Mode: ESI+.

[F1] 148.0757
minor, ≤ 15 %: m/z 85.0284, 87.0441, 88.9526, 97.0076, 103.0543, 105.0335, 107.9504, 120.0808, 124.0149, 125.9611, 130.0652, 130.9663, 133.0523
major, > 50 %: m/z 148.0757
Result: Likely formula C9H9NO ([M+H]+, ion C9H10NO+). Likely class: Indoles and derivatives. (p = 0.93). RT 62 s.
Candidates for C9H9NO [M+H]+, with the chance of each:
3-methyl-1H-indol-2-ol, Cc1c(O)[nH]c2ccccc12 0.20
not listed 0.80

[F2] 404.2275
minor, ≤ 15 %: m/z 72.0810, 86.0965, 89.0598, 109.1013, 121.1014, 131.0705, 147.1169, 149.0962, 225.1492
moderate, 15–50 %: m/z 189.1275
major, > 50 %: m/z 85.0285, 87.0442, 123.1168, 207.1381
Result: Main product ions: 207.1381 C13H19O2+, 123.1168 C9H15+, 87.0442 C4H7O2+. Likely formula C19H30O8 ([M+NH4]+, ion C19H34NO8+). Likely class: Prenol lipids. (p = 0.96). RT 104 s.
Candidates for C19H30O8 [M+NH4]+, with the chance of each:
CC(=O)C=C(O)C1=C(C)CC(OC2OC(CO)C(O)C(O)C2O)CC1(C)C 0.23
CC(=O)C=CC12OC1(C)CC(OC1OC(CO)C(O)C(O)C1O)CC2(C)C 0.08
Sonchuionoside C, CC(=O)C=CC1=C(C)C(O)C(OC2OC(CO)C(O)C(O)C2O)CC1(C)C 0.06
Citroside A, CC(=O)C=C=C1C(C)(C)CC(O)CC1(C)OC1OC(CO)C(O)C(O)C1O 0.04
not listed 0.59

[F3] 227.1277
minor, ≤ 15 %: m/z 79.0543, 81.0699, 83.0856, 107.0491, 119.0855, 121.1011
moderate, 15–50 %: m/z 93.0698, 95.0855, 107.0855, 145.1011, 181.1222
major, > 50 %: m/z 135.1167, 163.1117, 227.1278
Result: Fragments: 163.1117 C11H15O+, 145.1011 C11H13+, 135.1167 C10H15+, 107.0855 C8H11+, 95.0855 C7H11+, 93.0698 C7H9+. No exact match. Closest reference: Dodecanedioic acid, O=C(O)CCCCCCCCCCC(=O)O ([M+H]+ 231.1591), shifted by -4.0313 (-H4). So [M+H]+ of C12H18O4. The scaffold is a hypothesis. RT 166 s.

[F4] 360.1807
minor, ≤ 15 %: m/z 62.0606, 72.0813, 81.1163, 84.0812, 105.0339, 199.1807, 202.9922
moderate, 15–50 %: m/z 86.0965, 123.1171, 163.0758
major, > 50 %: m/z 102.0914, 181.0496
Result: Fragment formulas: 181.0496 C9H9O4+, 102.0914 C5H12NO+, 86.0965 C5H12N+. Level 4: C20H26NO5+. RT 79 s.

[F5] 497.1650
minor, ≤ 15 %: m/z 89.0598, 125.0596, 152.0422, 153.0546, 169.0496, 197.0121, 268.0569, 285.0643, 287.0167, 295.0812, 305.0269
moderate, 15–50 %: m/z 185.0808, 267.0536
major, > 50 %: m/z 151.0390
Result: Assigned ions: 295.0812 C14H15O7+, 185.0808 C9H13O4+, 169.0496 C8H9O4+, 153.0546 C8H9O3+, 151.0390 C8H7O3+, 125.0596 C7H9O2+. Likely formula C23H28O12 ([M+H]+, ion C23H29O12+). Likely class: Tannins. (p = 0.95). RT 148 s.
Candidates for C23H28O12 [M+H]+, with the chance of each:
COc1cc(C(=O)OCC2OC(Oc3cc(OC)c(OC)c(OC)c3)C(O)C(O)C2O)ccc1O 0.52
not listed 0.48

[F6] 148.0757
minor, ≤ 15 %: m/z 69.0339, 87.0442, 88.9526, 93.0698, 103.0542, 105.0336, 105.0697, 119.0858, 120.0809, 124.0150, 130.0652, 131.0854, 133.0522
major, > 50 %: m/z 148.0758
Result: Assigned ions: 130.0652 C9H8N+, 105.0336 C7H5O+. Likely formula C9H9NO ([M+H]+, ion C9H10NO+). (p = 0.97). RT 141 s.

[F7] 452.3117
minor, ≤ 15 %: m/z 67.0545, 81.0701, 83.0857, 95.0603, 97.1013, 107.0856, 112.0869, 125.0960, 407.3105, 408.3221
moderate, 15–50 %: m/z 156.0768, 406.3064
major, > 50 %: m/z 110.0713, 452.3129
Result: Fragment formulas: 406.3064 C23H40N3O3+, 156.0768 C6H10N3O2+, 110.0713 C5H8N3+. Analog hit: C16:0 N-Acyl Histidine | CCCCCCCCCCCCCCCC(=O)NC(Cc1c[nH]cn1)C(=O)O | [M+H]+ | delta +58.0055 | +C2H2O2. Likely C24H41N3O5, observed as [M+H]+. The formula is firmer than the structure. RT 170 s.

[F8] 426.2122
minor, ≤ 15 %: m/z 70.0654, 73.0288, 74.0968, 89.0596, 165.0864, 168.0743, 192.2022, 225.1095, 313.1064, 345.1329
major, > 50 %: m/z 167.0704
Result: Likely formula C21H28O8 ([M+NH4]+, ion C21H32NO8+). (p = 0.92). RT 82 s.

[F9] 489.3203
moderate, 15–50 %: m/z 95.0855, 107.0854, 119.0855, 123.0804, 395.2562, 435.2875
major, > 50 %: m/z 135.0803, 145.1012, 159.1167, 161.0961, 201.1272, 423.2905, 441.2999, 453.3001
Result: Composition C29H45O6+; not identified further. (p = 1.00). RT 165 s.

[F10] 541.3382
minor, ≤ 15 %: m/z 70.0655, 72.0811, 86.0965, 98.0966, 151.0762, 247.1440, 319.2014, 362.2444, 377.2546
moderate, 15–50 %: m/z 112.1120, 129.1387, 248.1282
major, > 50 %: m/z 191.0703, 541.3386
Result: Likely formula C30H44N4O5 ([M+H]+, ion C30H45N4O5+). (p = 0.90). RT 109 s.

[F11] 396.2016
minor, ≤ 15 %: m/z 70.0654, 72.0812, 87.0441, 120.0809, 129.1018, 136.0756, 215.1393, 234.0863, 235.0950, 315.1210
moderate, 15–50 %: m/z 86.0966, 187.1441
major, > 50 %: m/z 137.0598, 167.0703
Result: Composition C20H30NO7+; not identified further. (p = 0.97). RT 98 s.

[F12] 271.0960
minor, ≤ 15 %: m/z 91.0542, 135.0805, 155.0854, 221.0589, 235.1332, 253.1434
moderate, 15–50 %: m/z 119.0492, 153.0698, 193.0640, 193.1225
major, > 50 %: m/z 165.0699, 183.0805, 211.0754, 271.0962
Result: Likely formula C16H14O4 ([M+H]+, ion C16H15O4+). Likely class: Stilbenes. (p = 0.91). RT 125 s.
Candidates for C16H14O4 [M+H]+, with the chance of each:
COc1cc(C=Cc2ccc(O)c(C=O)c2)ccc1O 0.12
COc1cc(C=Cc2ccc(O)cc2)cc(C=O)c1O (in silico) 0.05
not listed 0.83

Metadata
Source given for the study: environmental samples
Mass spectrometer: Q Exactive
Preparation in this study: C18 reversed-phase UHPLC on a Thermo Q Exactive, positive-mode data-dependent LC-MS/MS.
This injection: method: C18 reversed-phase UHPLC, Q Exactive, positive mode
Project: EMP 500 Metabolomics
